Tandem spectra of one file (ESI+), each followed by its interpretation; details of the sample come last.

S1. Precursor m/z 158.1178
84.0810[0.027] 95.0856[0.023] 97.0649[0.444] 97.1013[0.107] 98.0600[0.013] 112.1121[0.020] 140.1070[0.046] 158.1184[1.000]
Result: Fragment formulas: 140.1070 C8H14NO+, 97.1013 C7H13+, 97.0649 C6H9O+. Likely formula C8H15NO2 ([M+H]+, ion C8H16NO2+). Eluted at 3.5 min.

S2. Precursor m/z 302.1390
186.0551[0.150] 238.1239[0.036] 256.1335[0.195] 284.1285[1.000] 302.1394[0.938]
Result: Likely formula C17H19NO4 ([M+H]+, ion C17H20NO4+). Eluted at 3.2 min.

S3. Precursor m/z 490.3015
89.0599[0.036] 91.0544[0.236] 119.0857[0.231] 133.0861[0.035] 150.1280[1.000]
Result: The ion is best explained as C24H44NO9+. Eluted at 3.4 min.

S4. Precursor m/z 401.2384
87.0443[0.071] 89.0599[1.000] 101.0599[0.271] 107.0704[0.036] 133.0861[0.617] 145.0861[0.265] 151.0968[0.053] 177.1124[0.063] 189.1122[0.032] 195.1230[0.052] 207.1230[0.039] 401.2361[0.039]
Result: Likely formula C17H36O10 ([M+H]+, ion C17H37O10+). Eluted at 3.3 min.
Possible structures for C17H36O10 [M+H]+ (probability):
- OCCOCCOCCOCCOCC(O)COCCOCCOCCO (in silico): 8%
- OCCOCCOCCOCCOCC(CO)OCCOCCOCCO (in silico): 3%
- none of these: 89%

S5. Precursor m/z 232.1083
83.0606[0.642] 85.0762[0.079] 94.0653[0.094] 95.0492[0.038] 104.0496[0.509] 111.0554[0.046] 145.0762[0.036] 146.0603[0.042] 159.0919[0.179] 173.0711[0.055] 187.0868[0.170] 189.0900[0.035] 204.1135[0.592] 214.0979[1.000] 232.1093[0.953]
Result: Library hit: 4-Formylaminoantipyrine; C12H13N3O2; [M+H]+; Cc1c(NC=O)c(=O)n(-c2ccccc2)n1C. No standard was run, so an isomer is possible. Eluted at 3.2 min.

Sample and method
Source given for the study: environmental samples
Instrument: Q Exactive
Material: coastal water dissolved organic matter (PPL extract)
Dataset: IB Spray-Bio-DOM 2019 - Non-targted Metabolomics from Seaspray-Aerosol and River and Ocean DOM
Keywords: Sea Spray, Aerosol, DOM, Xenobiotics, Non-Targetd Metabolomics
